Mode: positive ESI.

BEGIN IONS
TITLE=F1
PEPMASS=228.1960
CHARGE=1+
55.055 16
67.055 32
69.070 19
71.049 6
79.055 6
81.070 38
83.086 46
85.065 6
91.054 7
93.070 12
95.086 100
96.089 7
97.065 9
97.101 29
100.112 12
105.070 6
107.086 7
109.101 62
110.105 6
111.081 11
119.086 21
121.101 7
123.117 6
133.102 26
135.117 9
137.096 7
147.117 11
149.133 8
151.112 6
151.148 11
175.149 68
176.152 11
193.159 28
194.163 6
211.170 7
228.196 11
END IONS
The ion is C13H26NO2+. Likely class: Fatty Acyls. (p = 1.00). tR 251 s.
Annotated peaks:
  228.196 C13H26NO2+ precursor
  211.170 C13H23O2+ (loss of NH3)
  193.159 C13H21O+ (loss of H2O + NH3)
  175.149 C13H19+ (loss of 2 H2O + NH3)
  151.148 C11H19+ (loss of C2H7NO2)
  151.112 C10H15O+ (loss of C3H11NO)
  149.133 C11H17+ (loss of C2H9NO2)
  147.117 C11H15+ (loss of C2H11NO2)
  135.117 C10H15+ (loss of C3H11NO2)
  133.102 C10H13+ (loss of C3H13NO2)
  123.117 C9H15+
  121.101 C9H13+
  119.086 C9H11+
  111.081 C7H11O+
  109.101 C8H13+
  107.086 C8H11+
  105.070 C8H9+
  100.112 C6H14N+
  97.101 C7H13+
  97.065 C6H9O+
  95.086 C7H11+
  93.070 C7H9+
  91.054 C7H7+
  85.065 C5H9O+
  83.086 C6H11+
  81.070 C6H9+
  79.055 C6H7+
  71.049 C4H7O+
  69.070 C5H9+
  67.055 C5H7+
  55.055 C4H7+

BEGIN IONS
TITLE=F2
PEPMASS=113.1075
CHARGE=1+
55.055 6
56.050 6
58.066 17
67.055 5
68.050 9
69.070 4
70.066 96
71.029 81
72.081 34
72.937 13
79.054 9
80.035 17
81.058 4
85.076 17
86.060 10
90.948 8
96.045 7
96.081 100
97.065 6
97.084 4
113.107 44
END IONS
The ion is C6H13N2+. (p = 1.00). tR 252 s.
Annotated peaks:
  113.107 C6H13N2+ precursor
  96.081 C6H10N+ (loss of NH3)
  85.076 C4H9N2+ (loss of C2H4)
  72.081 C4H10N+ (loss of C2H3N)
  70.066 C4H8N+ (loss of C2H5N)
  69.070 C5H9+ (loss of CH4N2)
  68.050 C4H6N+ (loss of C2H7N)
  67.055 C5H7+ (loss of CH6N2)
  58.066 C3H8N+ (loss of C3H5N)
  56.050 C3H6N+ (loss of C3H7N)
  55.055 C4H7+ (loss of C2H6N2)

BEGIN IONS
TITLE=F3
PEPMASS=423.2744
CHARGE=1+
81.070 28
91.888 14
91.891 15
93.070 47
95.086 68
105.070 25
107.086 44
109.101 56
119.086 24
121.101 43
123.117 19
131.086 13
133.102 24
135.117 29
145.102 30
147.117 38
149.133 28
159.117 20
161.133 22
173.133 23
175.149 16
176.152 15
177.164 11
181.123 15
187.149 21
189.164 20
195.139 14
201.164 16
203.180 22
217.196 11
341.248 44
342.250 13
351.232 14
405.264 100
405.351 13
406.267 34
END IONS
Ion C24H39O6+, likely [M+H]+ of C24H38O6; structure open. (p = 0.91). tR 254 s.
Annotated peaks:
  405.264 C24H37O5+ (loss of H2O)
  351.232 C24H31O2+ (loss of H8O4)
  341.248 C23H33O2+ (loss of CH6O4)
  217.196 C16H25+
  203.180 C15H23+
  201.164 C15H21+
  195.139 C12H19O2+
  189.164 C14H21+
  187.149 C14H19+
  181.123 C11H17O2+
  177.164 C13H21+
  175.149 C13H19+
  173.133 C13H17+
  161.133 C12H17+
  159.117 C12H15+
  149.133 C11H17+
  147.117 C11H15+
  145.102 C11H13+
  135.117 C10H15+
  133.102 C10H13+
  131.086 C10H11+
  123.117 C9H15+
  121.101 C9H13+
  119.086 C9H11+
  109.101 C8H13+
  107.086 C8H11+
  105.070 C8H9+
  95.086 C7H11+
  93.070 C7H9+
  81.070 C6H9+

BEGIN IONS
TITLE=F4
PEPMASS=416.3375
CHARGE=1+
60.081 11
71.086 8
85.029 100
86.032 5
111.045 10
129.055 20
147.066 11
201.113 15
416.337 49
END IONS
acylcarnitine; CAR 16:0;O; C23H45NO5; [M+H]+. The places of the oxygens and of any double bond are not determined. tR 254 s.
Annotated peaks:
  416.337 C23H46NO5+ precursor
  201.113 C10H17O4+
  147.066 C6H11O4+
  129.055 C6H9O3+
  111.045 C6H7O2+
  85.029 C4H5O2+
  71.086 C5H11+
  60.081 C3H10N+

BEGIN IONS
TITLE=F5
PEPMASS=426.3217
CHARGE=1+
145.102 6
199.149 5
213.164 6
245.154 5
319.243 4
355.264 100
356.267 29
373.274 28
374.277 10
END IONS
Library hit: cholic acid; C24H40O5; [M+NH4]+; CC(CCC(=O)O)C1CCC2C3C(O)CC4CC(O)CCC4(C)C3CC(O)C12C. A positional isomer or stereoisomer could give the same spectrum. Compound class: Lipids and lipid-like molecules / Steroids and steroid derivatives. tR 256 s.
Annotated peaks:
  373.274 C24H37O3+ (loss of 2 H2O + NH3)
  355.264 C24H35O2+ (loss of H9NO3)
  213.164 C16H21+
  199.149 C15H19+
  145.102 C11H13+

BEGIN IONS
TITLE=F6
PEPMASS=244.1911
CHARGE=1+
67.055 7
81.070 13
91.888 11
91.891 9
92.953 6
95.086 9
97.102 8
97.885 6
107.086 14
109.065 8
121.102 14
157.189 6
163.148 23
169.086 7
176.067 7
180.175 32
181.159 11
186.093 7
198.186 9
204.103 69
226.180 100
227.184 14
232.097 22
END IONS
Ion C13H26NO3+, likely [M+H]+ of C13H25NO3; structure open. (p = 0.90). tR 258 s.
Annotated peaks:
  226.180 C13H24NO2+ (loss of H2O)
  198.186 C12H24NO+ (loss of CH2O2)
  181.159 C12H21O+ (loss of CH5NO2)
  180.175 C12H22N+ (loss of CH2O2 + H2O)
  163.148 C12H19+ (loss of CH7NO3)
  121.102 C9H13+
  109.065 C7H9O+
  107.086 C8H11+
  97.102 C7H13+
  95.086 C7H11+
  81.070 C6H9+
  67.055 C5H7+

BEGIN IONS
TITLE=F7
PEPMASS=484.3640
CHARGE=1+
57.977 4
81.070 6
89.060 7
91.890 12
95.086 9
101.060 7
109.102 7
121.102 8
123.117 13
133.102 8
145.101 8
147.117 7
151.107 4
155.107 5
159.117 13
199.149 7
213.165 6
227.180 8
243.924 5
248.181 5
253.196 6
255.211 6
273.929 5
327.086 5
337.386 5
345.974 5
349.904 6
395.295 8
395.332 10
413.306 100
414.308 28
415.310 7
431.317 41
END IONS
Ion C27H50NO6+, likely [M+NH4]+ of C27H46O6; structure open. Likely class: Steroids and steroid derivatives. (p = 0.91). tR 259 s.
Annotated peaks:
  431.317 C27H43O4+ (loss of 2 H2O + NH3)
  413.306 C27H41O3+ (loss of H9NO3)
  395.295 C27H39O2+ (loss of H11NO4)
  255.211 C19H27+
  253.196 C19H25+
  227.180 C17H23+
  213.165 C16H21+
  199.149 C15H19+
  159.117 C12H15+
  155.107 C9H15O2+
  147.117 C11H15+
  145.101 C11H13+
  133.102 C10H13+
  123.117 C9H15+
  121.102 C9H13+
  109.102 C8H13+
  101.060 C5H9O2+
  95.086 C7H11+
  81.070 C6H9+
Ranked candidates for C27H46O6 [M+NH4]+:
  CC(CCC(O)C(C)C(=O)O)C1CCC2C3C(O)CC4CC(O)CCC4(C)C3CC(O)C12C, p=0.13
  CC(CCCC(C)(O)C(=O)O)C1CCC2C3C(O)CC4CC(O)CCC4(C)C3CC(O)C12C, p=0.11
  CC(CCC(O)C(C)C(=O)O)C1C(O)CC2C3C(O)CC4CC(O)CCC4(C)C3CCC21C, p=0.03
  something else, p=0.73

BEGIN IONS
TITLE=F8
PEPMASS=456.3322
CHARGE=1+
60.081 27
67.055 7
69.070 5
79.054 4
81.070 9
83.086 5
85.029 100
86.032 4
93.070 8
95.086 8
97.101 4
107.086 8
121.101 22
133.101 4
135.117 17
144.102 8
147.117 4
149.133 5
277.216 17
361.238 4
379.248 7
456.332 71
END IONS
Fragments are those of a acylcarnitine. Mass fits CAR 18:2;O2, C25H45NO6, as [M+H]+. Only the carbons, unsaturation and extra oxygens of the chain are known. tR 260 s.
Annotated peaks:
  456.332 C25H46NO6+ precursor
  379.248 C22H35O5+ (loss of C3H11NO)
  361.238 C22H33O4+ (loss of C3H13NO2)
  277.216 C18H29O2+
  149.133 C11H17+
  147.117 C11H15+
  144.102 C7H14NO2+
  135.117 C10H15+
  133.101 C10H13+
  121.101 C9H13+
  107.086 C8H11+
  97.101 C7H13+
  95.086 C7H11+
  93.070 C7H9+
  85.029 C4H5O2+
  83.086 C6H11+
  81.070 C6H9+
  79.054 C6H7+
  69.070 C5H9+
  67.055 C5H7+
  60.081 C3H10N+

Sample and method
Organism or sample type: Mus musculus
Instrument: Q Exactive
Preparation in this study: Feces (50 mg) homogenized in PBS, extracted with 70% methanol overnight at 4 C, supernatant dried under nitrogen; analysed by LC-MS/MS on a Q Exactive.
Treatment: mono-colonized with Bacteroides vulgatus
Material: feces
Dataset: Mono-Colonized GF Reporter Mice
Keywords: Germ-free, Mouse
